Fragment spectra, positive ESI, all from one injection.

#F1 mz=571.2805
201.0546 22 C12H9O3+
286.1435 100 C17H20NO3+
287.1475 19
Annotation: Composition C34H39N2O6+; not identified further. Eluted at 363 s.

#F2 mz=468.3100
86.0981 5
104.1075 24 C5H14NO+
124.9988 9
184.0735 100 C5H15NO4P+
185.0768 6
285.2421 7 C17H33O3+
450.2989 7 C22H45NO6P+ (H2O lost)
468.3069 15 C22H47NO7P+ precursor
Annotation: Lipid: LPC 14:0 (C22H46NO7P, [M+H]+). Eluted at 386 s.

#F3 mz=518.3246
104.1072 19 C5H14NO+
124.9999 6 C2H6O4P+
184.0735 100 C5H15NO4P+
185.0767 6
500.3138 5 C26H47NO6P+ (H2O lost)
518.3245 24 C26H49NO7P+ precursor
Annotation: Fragments are those of a lysophosphatidylcholine. Mass fits LPC 18:3, C26H48NO7P, as [M+H]+. The chain is known only by its carbons and double bonds. Eluted at 390 s.

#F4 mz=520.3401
104.1071 21 C5H14NO+
124.9997 7 C2H6O4P+
184.0735 100 C5H15NO4P+
185.0764 6
502.3297 5 C26H49NO6P+ (H2O lost)
520.3397 20 C26H51NO7P+ precursor
Annotation: LPC 18:2, C26H50NO7P, [M+H]+; lysophosphatidylcholine by its class-specific fragments. Eluted at 410 s.

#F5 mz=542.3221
86.0971 4 C5H12N+
104.1074 28 C5H14NO+
146.9819 17 C2H5NaO4P+
337.2740 13 C21H37O3+
483.2481 100 C23H41NaO7P+ (C3H9N lost)
484.2511 27
485.2527 5
502.3289 5
542.3213 15 C26H50NNaO7P+ precursor
Annotation: C26H50NNaO7P+; most likely C26H50NO7P as [M+Na]+. No structure assigned. Class: Glycerophospholipids. Eluted at 410 s.

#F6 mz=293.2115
79.0549 26 C6H7+
81.0708 9 C6H9+
83.0484 10 C5H7O+
91.0548 15 C7H7+
93.0704 25 C7H9+
95.0485 10 C6H7O+
105.0454 10
105.0691 26 C8H9+
107.0494 59 C7H7O+
107.0857 33 C8H11+
117.0687 13
119.0869 23
121.0652 10 C8H9O+
121.1010 17 C9H13+
131.0847 23 C10H11+
133.1017 18 C10H13+
135.0804 11 C9H11O+
145.1011 11 C11H13+
147.1161 17 C11H15+
149.0967 100 C10H13O+
150.0999 9
275.2000 14 C18H27O2+ (H2O lost)
Annotation: C18H29O3+; most likely C18H28O3 as [M+H]+. No structure assigned. Eluted at 418 s.

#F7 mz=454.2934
155.0103 4 C3H8O5P+
282.2794 18 C18H36NO+
283.2828 4
313.2739 100 C19H37O3+
314.2774 24
Annotation: lysophosphatidylethanolamine; LPE 16:0; C21H44NO7P; [M+H]+. Eluted at 419 s.

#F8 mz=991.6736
104.1070 7 C5H14NO+
184.0731 13 C5H15NO4P+
496.3402 100 C24H51NO7P+
497.3436 26
498.3467 4
991.6722 16 C48H101N2O14P2+ precursor
Annotation: Composition C48H101N2O14P2+; not identified further. Class: Glycerophospholipids. Eluted at 422 s.

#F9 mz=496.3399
86.0969 4 C5H12N+
104.1072 21 C5H14NO+
124.9997 7 C2H6O4P+
184.0733 100 C5H15NO4P+
185.0764 6
313.2740 5 C19H37O3+
496.3395 16 C24H51NO7P+ precursor
Annotation: lysophosphatidylcholine; LPC 16:0; C24H50NO7P; [M+H]+. Eluted at 423 s.

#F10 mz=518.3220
86.0964 4 C5H12N+
104.1075 31 C5H14NO+
146.9813 20 C2H5NaO4P+
184.0731 91
313.2744 21 C19H37O3+
314.2793 4
459.2478 100 C21H41NaO7P+ (C3H9N lost)
460.2522 30
518.3212 12 C24H50NNaO7P+ precursor
Annotation: Composition C24H50NNaO7P+; not identified further. Class: Glycerophospholipids. Eluted at 423 s.

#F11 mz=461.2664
81.0706 7 C6H9+
93.0690 5 C7H9+
95.0858 12 C7H11+
98.9848 11 H4O4P+
107.0850 6 C8H11+
109.1019 7 C8H13+
121.1014 10 C9H13+
127.0152 16 C2H8O4P+
135.1174 8 C10H15+
149.1329 4 C11H17+
155.0112 7 C3H8O5P+
183.0426 6 C5H12O5P+
201.0515 8 C5H14O6P+
261.2232 7
335.2584 100 C21H35O3+
336.2614 24
Annotation: C23H42O7P+; most likely C23H41O7P as [M+H]+. No structure assigned. Class: Glycerophospholipids. Eluted at 424 s.
Possible structures for C23H41O7P [M+H]+ (probability): CCC=CCC=CCC=CCCCCCCCC(=O)OCC(O)COP(=O)(O)OCC (0.44); CCC=CCC=CCC=CCCCCCCCC(=O)OC(CO)COP(=O)(O)OCC (in silico) (0.04); not listed (0.52)

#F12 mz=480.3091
95.0864 9 C7H11+
98.9838 17 H4O4P+
107.0859 8 C8H11+
109.1012 8 C8H13+
119.0850 6 C9H11+
121.1021 7 C9H13+
127.0156 27 C2H8O4P+
135.1152 6
148.9972 34
149.1347 9
155.0096 46
183.0415 50 C5H12O5P+
201.0521 18 C5H14O6P+
223.0374 8 C7H12O6P+
261.2239 8
308.2977 16
313.2766 38 C22H35N+•
335.2584 100 C21H35O3+
336.2609 28
339.2896 86 C21H39O3+
340.2943 26
375.2544 15 C23H35O4+
Annotation: [M+H]+ of LPE 18:1, C23H46NO7P (rule-based lipid annotation). The chain is known only by its carbons and double bonds. Eluted at 429 s.

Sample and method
Source given for the study: food metagenome
Instrument: maXis
Method: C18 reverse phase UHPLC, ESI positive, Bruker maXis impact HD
Food category: food_source_plant
Extract: ethanol-water (19:1)
Setting: solid material, frozen
Material: Beans_string_green_cooked_NS_as_to_form_fat_not_added_in_cooking
Data set: GFOP - Food - Beverage - Data set 1
Keywords: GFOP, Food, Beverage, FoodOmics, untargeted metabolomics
